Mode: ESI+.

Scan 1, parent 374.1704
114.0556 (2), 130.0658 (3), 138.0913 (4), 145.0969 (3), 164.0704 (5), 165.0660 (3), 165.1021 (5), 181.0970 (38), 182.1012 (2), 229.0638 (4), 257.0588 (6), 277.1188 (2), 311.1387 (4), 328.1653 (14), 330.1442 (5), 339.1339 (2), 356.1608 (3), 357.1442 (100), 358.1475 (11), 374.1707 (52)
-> The ion is C19H24N3O5+. Eluted at 3.7 min.
Fragment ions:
- 374.1707 C19H24N3O5+ precursor
- 357.1442 C19H21N2O5+ (NH3 lost)
- 330.1442 C17H20N3O4+ (C2H4O lost)
- 328.1653 C18H22N3O3+ (CH2O2 lost)
- 311.1387 C18H19N2O3+ (CH5NO2 lost)
- 229.0638 C17H9O+
- 181.0970 C9H13N2O2+
- 165.1021 C9H13N2O+
- 164.0704 C9H10NO2+

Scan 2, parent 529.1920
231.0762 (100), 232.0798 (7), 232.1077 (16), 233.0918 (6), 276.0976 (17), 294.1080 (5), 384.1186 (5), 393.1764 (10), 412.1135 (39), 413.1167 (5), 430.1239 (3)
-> The ion is C25H29N4O9+. Another ion of the same compound would help confirm this. Eluted at 3.5 min.
Fragment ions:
- 412.1135 C20H18N3O7+
- 393.1764 C18H25N4O6+
- 384.1186 C19H18N3O6+
- 294.1080 C13H16N3O5+
- 276.0976 C13H14N3O4+
- 233.0918 C12H13N2O3+
- 232.1077 C12H14N3O2+
- 231.0762 C12H11N2O3+

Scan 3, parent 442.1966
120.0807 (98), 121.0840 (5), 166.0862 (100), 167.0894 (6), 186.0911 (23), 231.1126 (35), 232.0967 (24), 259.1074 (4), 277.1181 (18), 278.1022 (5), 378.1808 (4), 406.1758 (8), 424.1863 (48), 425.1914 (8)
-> Likely formula C23H27N3O6 ([M+H]+, ion C23H28N3O6+). Likely class: Carboxylic acids and derivatives. Eluted at 3.4 min.
Ranked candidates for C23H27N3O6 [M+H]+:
- NC(CCC(=O)NC(Cc1ccccc1)C(=O)NC(Cc1ccccc1)C(=O)O)C(=O)O (in silico), p=0.09
- NC(CCC(=O)NC(Cc1ccccc1)C(=O)O)C(=O)NC(Cc1ccccc1)C(=O)O (in silico), p=0.08
- Glu-Phe-Phe, NC(CCC(=O)O)C(=O)NC(Cc1ccccc1)C(=O)NC(Cc1ccccc1)C(=O)O, p=0.04
- other, p=0.79
Fragment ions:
- 424.1863 C23H26N3O5+ (H2O lost)
- 406.1758 C23H24N3O4+ (2 H2O lost)
- 378.1808 C22H24N3O3+ (CH2O2 + H2O lost)
- 278.1022 C14H16NO5+
- 277.1181 C14H17N2O4+
- 232.0967 C13H14NO3+
- 231.1126 C13H15N2O2+
- 186.0911 C12H12NO+
- 166.0862 C9H12NO2+
- 120.0807 C8H10N+

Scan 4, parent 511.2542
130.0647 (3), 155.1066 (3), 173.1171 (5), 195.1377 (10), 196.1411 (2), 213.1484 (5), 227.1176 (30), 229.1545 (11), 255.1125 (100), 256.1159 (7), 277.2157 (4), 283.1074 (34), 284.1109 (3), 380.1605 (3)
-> Likely formula C27H34N4O6 ([M+H]+, ion C27H35N4O6+). Eluted at 4.5 min.
Fragment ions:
- 283.1074 C16H15N2O3+
- 277.2157 C18H29O2+
- 255.1125 C15H15N2O2+
- 229.1545 C11H21N2O3+
- 227.1176 C14H15N2O+
- 213.1484 C12H21O3+
- 195.1377 C12H19O2+
- 173.1171 C9H17O3+

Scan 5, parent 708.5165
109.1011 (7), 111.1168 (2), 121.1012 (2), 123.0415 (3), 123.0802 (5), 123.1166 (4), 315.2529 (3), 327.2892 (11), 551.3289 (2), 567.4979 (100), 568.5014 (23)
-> The ion is C37H75NO9P+. Likely class: Glycerophospholipids. Eluted at 7.8 min.
Fragment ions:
- 567.4979 C35H67O5+
- 327.2892 C20H39O3+
- 123.1166 C9H15+
- 123.0802 C8H11O+
- 109.1011 C8H13+

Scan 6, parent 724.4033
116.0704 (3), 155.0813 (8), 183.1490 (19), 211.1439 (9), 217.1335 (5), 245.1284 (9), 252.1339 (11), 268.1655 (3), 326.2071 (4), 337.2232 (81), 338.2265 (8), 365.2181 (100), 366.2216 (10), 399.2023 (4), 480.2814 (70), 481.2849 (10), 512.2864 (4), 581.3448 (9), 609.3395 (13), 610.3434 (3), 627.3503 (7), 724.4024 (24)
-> Likely formula C37H53N7O8 ([M+H]+, ion C37H54N7O8+). Likely class: Polypeptides. Eluted at 3.6 min.
Ranked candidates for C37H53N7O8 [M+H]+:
- CCC(C)C(NC(=O)C1CCCN1C(=O)CNC(=O)C1CCCN1C(=O)C(Cc1ccccc1)NC(=O)C1CCCN1)C(=O)N1CCCC1C(=O)O (in silico), p=0.15
- CC(C)CC(NC(=O)C1CCCN1C(=O)CNC(=O)C1CCCN1C(=O)C(Cc1ccccc1)NC(=O)C1CCCN1)C(=O)N1CCCC1C(=O)O (in silico), p=0.03
- other, p=0.82
Fragment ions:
- 724.4024 C37H54N7O8+ precursor
- 627.3503 C32H47N6O7+ (C5H7NO lost)
- 480.2814 C23H38N5O6+
- 252.1339 C12H18N3O3+
- 245.1284 C14H17N2O2+
- 217.1335 C13H17N2O+
- 211.1439 C11H19N2O2+
- 183.1490 C10H19N2O+
- 155.0813 C7H11N2O2+

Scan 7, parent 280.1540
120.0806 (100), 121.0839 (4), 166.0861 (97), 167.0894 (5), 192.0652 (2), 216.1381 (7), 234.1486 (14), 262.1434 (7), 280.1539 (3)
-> The ion is C15H22NO4+. Likely class: Carboxylic acids and derivatives. Eluted at 3.7 min.
Fragment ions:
- 280.1539 C15H22NO4+ precursor
- 262.1434 C15H20NO3+ (H2O lost)
- 234.1486 C14H20NO2+ (CH2O2 lost)
- 216.1381 C14H18NO+ (CH2O2 + H2O lost)
- 166.0861 C9H12NO2+
- 120.0806 C8H10N+

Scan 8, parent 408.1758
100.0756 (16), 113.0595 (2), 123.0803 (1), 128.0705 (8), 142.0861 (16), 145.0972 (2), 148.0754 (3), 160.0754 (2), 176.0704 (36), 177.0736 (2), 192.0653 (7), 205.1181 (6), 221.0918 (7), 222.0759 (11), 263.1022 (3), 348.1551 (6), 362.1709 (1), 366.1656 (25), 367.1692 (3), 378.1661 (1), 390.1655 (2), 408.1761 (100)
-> Likely formula C19H25N3O7 ([M+H]+, ion C19H26N3O7+). Eluted at 4.3 min.
Ranked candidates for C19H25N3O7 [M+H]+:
- CC(=O)N(O)CCCCC(NC(=O)C1N=C(c2ccccc2O)OC1C)C(=O)O (in silico), p=0.21
- other, p=0.79
Fragment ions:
- 408.1761 C19H26N3O7+ precursor
- 390.1655 C19H24N3O6+ (H2O lost)
- 366.1656 C17H24N3O6+ (C2H2O lost)
- 348.1551 C17H22N3O5+ (C2H4O2 lost)
- 263.1022 C13H15N2O4+
- 222.0759 C11H12NO4+
- 221.0918 C11H13N2O3+
- 205.1181 C8H17N2O4+
- 192.0653 C10H10NO3+
- 176.0704 C10H10NO2+
- 160.0754 C10H10NO+
- 148.0754 C9H10NO+
- 145.0972 C6H13N2O2+
- 142.0861 C7H12NO2+
- 128.0705 C6H10NO2+
- 113.0595 C6H9O2+
- 100.0756 C5H10NO+

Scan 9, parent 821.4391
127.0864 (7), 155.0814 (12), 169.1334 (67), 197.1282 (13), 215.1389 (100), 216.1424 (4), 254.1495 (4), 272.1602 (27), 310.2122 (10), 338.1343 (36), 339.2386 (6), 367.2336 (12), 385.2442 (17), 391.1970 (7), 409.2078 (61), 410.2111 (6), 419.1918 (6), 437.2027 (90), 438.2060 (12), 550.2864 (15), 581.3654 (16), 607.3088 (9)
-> Likely formula C38H60N8O12 ([M+H]+, ion C38H61N8O12+). Eluted at 3.5 min.
Ranked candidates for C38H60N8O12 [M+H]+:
- CC(C)CC(NC(=O)C(NC(=O)C1CCCN1C(=O)C(CCC(=O)O)NC(=O)C1CCC(=O)N1)C(C)C)C(=O)NCC(=O)N1CCCC1C(=O)NC(C(=O)O)C(C)C (in silico), p=0.20
- other, p=0.80
Fragment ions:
- 310.2122 C16H28N3O3+
- 272.1602 C12H22N3O4+
- 215.1389 C10H19N2O3+
- 197.1282 C10H17N2O2+
- 169.1334 C9H17N2O+
- 155.0814 C7H11N2O2+
- 127.0864 C6H11N2O+

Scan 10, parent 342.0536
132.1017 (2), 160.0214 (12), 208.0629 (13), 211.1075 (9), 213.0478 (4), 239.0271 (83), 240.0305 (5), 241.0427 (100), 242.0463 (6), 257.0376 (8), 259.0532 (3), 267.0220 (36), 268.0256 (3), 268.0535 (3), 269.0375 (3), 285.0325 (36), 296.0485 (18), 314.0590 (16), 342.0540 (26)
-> The ion is C16H12N3O4S+. Eluted at 3.5 min.
Fragment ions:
- 342.0540 C16H12N3O4S+ precursor
- 314.0590 C15H12N3O3S+ (CO lost)
- 296.0485 C15H10N3O2S+ (CH2O2 lost)
- 285.0325 C14H9N2O3S+ (C2H3NO lost)
- 257.0376 C13H9N2O2S+ (C3H3NO2 lost)
- 241.0427 C13H9N2OS+
- 239.0271 C13H7N2OS+
- 208.0629 C13H8N2O+•
- 160.0214 C9H6NS+

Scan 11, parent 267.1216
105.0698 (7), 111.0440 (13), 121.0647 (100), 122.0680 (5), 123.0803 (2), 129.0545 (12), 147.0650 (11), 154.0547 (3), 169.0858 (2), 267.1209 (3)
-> The ion is C14H19O5+. Eluted at 5.8 min.
Fragment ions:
- 267.1209 C14H19O5+ precursor
- 147.0650 C6H11O4+
- 129.0545 C6H9O3+
- 121.0647 C8H9O+
- 111.0440 C6H7O2+
- 105.0698 C8H9+

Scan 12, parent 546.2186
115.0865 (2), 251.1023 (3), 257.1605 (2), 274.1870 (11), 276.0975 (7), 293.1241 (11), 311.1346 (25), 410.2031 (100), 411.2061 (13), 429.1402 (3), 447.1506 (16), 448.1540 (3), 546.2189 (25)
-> Likely formula C25H31N5O9 ([M+H]+, ion C25H32N5O9+). Eluted at 3.4 min.
Ranked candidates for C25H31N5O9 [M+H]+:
- CC(C)C(NC(=O)C(CCCNC(=N)NC(=O)c1cccc(O)c1O)NC(=O)c1cccc(O)c1O)C(=O)O (in silico), p=0.16
- other, p=0.84
Fragment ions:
- 546.2189 C25H32N5O9+ precursor
- 447.1506 C20H23N4O8+ (C5H9NO lost)
- 410.2031 C18H28N5O6+
- 276.0975 C13H14N3O4+
- 274.1870 C11H24N5O3+

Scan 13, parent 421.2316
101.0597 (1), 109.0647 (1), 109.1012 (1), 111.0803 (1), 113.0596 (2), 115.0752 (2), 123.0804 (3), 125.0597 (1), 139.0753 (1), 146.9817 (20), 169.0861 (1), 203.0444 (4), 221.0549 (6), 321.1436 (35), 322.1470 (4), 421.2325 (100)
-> Likely formula C18H39O7P ([M+Na]+, ion C18H39NaO7P+). Eluted at 7.5 min.
Ranked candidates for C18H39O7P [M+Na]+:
- Tri(butoxyethyl)phosphate, CCCCOCCOP(=O)(OCCOCCCC)OCCOCCCC, p=0.17
- other, p=0.83
Fragment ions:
- 421.2325 C18H39NaO7P+ precursor
- 321.1436 C12H27NaO6P+
- 221.0549 C6H15NaO5P+
- 203.0444 C6H13NaO4P+
- 146.9817 C2H5NaO4P+
- 123.0804 C8H11O+
- 115.0752 C6H11O2+
- 113.0596 C6H9O2+

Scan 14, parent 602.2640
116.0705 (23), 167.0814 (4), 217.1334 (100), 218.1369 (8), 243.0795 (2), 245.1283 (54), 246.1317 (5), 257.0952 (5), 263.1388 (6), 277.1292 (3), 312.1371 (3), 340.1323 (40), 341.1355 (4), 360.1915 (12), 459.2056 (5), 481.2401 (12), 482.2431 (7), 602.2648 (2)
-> Likely formula C29H39N5O7S ([M+H]+, ion C29H40N5O7S+). Eluted at 3.8 min.
Ranked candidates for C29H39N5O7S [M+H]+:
- CSCCC(NC(=O)C1CCC(=O)N1)C(=O)N1CCCC1C(=O)NC(Cc1ccccc1)C(=O)N1CCCC1C(=O)O (in silico), p=0.22
- other, p=0.78
Fragment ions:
- 602.2648 C29H40N5O7S+ precursor
- 482.2431 C22H36N5O5S+
- 481.2401 C27H35N3O3S+•
- 459.2056 C23H31N4O4S+
- 340.1323 C15H22N3O4S+
- 263.1388 C14H19N2O3+
- 245.1283 C14H17N2O2+
- 217.1334 C13H17N2O+
- 116.0705 C5H10NO2+

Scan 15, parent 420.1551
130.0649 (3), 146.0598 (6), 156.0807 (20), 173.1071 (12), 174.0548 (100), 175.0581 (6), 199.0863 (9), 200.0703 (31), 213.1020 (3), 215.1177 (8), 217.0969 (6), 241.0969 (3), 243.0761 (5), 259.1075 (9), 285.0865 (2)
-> Likely formula C23H21N3O5 ([M+H]+, ion C23H22N3O5+). Eluted at 4.3 min.
Fragment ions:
- 259.1075 C14H15N2O3+
- 243.0761 C13H11N2O3+
- 217.0969 C12H13N2O2+
- 215.1177 C13H15N2O+
- 200.0703 C12H10NO2+
- 199.0863 C12H11N2O+
- 174.0548 C10H8NO2+
- 173.1071 C11H13N2+
- 156.0807 C11H10N+
- 146.0598 C9H8NO+

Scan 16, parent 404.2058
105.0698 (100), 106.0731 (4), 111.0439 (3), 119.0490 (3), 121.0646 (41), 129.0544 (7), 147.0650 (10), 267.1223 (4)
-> Likely formula C22H26O6 ([M+NH4]+, ion C22H30NO6+). Eluted at 5.8 min.
Ranked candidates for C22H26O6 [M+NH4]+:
- Cc1ccc(C2OC3COC(c4ccc(C)cc4)OC3C(C(O)CO)O2)cc1, p=0.47
- Cc1ccc(C2OCC(C(O)C(O)C3COC(c4ccc(C)cc4)O3)O2)cc1, p=0.09
- Cc1ccccc1C1OC2COC(c3ccccc3C)OC2C(C(O)CO)O1, p=0.04
- Cc1ccc(C2OCC(C3OC(c4ccc(C)cc4)OC3C(O)CO)O2)cc1, p=0.03
- other, p=0.37
Fragment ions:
- 147.0650 C6H11O4+
- 129.0544 C6H9O3+
- 121.0646 C8H9O+
- 105.0698 C8H9+

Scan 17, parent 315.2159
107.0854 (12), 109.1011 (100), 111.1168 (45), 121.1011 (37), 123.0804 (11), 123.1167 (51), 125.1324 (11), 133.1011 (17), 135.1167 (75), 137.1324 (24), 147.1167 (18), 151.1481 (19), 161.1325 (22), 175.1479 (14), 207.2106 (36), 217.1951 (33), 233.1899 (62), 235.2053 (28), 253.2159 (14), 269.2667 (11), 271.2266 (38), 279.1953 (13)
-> Likely formula C17H30O5 ([M+H]+, ion C17H31O5+). Eluted at 6.5 min.
Fragment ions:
- 279.1953 C17H27O3+ (2 H2O lost)
- 271.2266 C16H31O3+ (CO2 lost)
- 253.2159 C16H29O2+ (CH2O3 lost)
- 235.2053 C16H27O+ (CH4O4 lost)
- 233.1899 C16H25O+ (CH6O4 lost)
- 217.1951 C16H25+ (CH6O5 lost)
- 207.2106 C15H27+
- 161.1325 C12H17+
- 151.1481 C11H19+
- 147.1167 C11H15+
- 137.1324 C10H17+
- 135.1167 C10H15+
- 133.1011 C10H13+
- 125.1324 C9H17+
- 123.1167 C9H15+
- 123.0804 C8H11O+
- 121.1011 C9H13+
- 111.1168 C8H15+
- 109.1011 C8H13+
- 107.0854 C8H11+

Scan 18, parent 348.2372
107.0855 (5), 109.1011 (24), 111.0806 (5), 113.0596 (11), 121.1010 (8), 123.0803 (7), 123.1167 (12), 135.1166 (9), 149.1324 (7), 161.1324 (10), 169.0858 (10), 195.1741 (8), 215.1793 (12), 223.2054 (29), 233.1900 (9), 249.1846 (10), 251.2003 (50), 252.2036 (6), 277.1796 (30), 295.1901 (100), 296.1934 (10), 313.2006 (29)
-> Likely formula C17H30O6 ([M+NH4]+, ion C17H34NO6+). Eluted at 5.5 min.
Fragment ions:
- 313.2006 C17H29O5+ (H2O + NH3 lost)
- 295.1901 C17H27O4+ (2 H2O + NH3 lost)
- 277.1796 C17H25O3+ (H9NO3 lost)
- 251.2003 C16H27O2+ (CH7NO4 lost)
- 249.1846 C16H25O2+ (CH9NO4 lost)
- 233.1900 C16H25O+
- 223.2054 C15H27O+
- 215.1793 C16H23+
- 195.1741 C13H23O+
- 169.0858 C9H13O3+
- 161.1324 C12H17+
- 149.1324 C11H17+
- 135.1166 C10H15+
- 123.1167 C9H15+
- 123.0803 C8H11O+
- 121.1010 C9H13+
- 113.0596 C6H9O2+
- 111.0806 C7H11O+
- 109.1011 C8H13+
- 107.0855 C8H11+

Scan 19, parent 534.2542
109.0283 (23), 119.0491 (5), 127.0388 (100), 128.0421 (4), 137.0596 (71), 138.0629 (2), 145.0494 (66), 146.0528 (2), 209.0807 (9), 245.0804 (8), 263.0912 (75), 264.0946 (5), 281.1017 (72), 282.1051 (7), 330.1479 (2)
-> Likely formula C24H36O12 ([M+NH4]+, ion C24H40NO12+). Eluted at 3.9 min.
Fragment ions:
- 281.1017 C14H17O6+
- 263.0912 C14H15O5+
- 245.0804 C14H13O4+
- 209.0807 C11H13O4+
- 145.0494 C6H9O4+
- 137.0596 C8H9O2+
- 127.0388 C6H7O3+
- 119.0491 C8H7O+
- 109.0283 C6H5O2+

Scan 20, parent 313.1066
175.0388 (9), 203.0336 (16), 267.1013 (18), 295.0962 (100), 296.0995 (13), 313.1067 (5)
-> Likely formula C18H16O5 ([M+H]+, ion C18H17O5+). Eluted at 5.5 min.
Fragment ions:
- 313.1067 C18H17O5+ precursor
- 295.0962 C18H15O4+ (H2O lost)
- 267.1013 C17H15O3+ (CH2O2 lost)
- 203.0336 C11H7O4+
- 175.0388 C10H7O3+

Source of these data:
Organism or sample type: Streptomyces sp.
Acquired on: Q Exactive
Preparation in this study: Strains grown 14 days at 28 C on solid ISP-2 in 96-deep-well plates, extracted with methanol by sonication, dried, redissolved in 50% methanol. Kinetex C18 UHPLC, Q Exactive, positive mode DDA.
Study design: Culture extracts of about 100 Streptomyces strains grown on ISP-2 agar medium were profiled by untargeted LC-MS/MS to expand public MS/MS data on actinomycete natural products. The design is a survey of many strains, with no treatment comparison.
Time: 14 days
Extract: methanol
Material: culture extract
Medium: ISP-2 agar
Method: C18 reversed phase, positive mode DDA, Q Exactive
Data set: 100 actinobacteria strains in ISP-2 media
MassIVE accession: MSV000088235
